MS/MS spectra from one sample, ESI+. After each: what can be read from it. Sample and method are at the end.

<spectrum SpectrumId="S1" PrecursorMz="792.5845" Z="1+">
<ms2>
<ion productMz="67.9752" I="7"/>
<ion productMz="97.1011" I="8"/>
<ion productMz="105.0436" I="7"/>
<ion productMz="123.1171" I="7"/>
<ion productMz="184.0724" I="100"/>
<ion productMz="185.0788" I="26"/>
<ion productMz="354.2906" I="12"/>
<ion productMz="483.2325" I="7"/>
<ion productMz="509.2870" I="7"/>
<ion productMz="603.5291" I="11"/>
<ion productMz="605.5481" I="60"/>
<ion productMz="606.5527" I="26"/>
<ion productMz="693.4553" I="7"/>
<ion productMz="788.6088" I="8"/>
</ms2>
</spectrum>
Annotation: ether phosphatidylcholine; PC O-38:6; C46H82NO7P; [M+H]+. Only the total of carbons and double bonds is known. RT 8.0 min.
Annotated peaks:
97.1011 C7H13+
123.1171 C9H15+
605.5481 C39H73O4+

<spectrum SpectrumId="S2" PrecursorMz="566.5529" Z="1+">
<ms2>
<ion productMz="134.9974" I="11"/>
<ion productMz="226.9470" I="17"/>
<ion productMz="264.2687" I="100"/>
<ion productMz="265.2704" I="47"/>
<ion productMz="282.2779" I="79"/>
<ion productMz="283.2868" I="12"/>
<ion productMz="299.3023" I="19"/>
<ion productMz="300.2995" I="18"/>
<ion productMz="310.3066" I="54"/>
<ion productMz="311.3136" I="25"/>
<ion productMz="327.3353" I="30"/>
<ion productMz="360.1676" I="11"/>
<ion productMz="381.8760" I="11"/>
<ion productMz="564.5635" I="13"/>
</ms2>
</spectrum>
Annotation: Level 3: Cer 18:1;O2/18:0 | C36H71NO3 | [M+H]+. RT 11.0 min.
Annotated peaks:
264.2687 C18H34N+
282.2779 C18H36NO+

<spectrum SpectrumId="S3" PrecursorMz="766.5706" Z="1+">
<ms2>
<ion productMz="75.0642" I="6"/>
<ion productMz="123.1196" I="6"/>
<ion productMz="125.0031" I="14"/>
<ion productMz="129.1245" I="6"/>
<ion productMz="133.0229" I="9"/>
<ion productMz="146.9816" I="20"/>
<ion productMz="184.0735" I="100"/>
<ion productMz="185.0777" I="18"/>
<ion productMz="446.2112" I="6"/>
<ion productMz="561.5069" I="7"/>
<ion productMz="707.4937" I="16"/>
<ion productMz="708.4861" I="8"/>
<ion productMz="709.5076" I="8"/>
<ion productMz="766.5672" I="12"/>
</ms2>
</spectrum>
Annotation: Composition C44H81NO7P+; not identified further. Likely class: Glycerophospholipids. RT 8.4 min.

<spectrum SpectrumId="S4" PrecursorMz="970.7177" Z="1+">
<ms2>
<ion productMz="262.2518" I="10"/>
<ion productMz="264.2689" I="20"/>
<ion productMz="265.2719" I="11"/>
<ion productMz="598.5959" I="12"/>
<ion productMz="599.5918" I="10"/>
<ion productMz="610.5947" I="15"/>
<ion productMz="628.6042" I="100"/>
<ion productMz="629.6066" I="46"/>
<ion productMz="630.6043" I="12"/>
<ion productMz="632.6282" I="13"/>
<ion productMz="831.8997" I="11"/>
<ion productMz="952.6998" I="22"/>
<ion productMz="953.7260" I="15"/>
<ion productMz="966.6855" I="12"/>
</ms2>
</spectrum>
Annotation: Ion C54H100NO13+, likely [M+H]+ of C54H99NO13; structure open. Likely class: Sphingolipids. RT 9.2 min.
Annotated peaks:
262.2518 C18H32N+
264.2689 C18H34N+
598.5959 C41H76NO+
610.5947 C42H76NO+
628.6042 C42H78NO2+
630.6043 C38H80NO5+
632.6282 C46H80+•

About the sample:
Species: Homo sapiens
Mass spectrometer: maXis
Material: sputum
Method: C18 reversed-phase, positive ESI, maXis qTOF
Title: Cross Sectional CF Sputum Samples
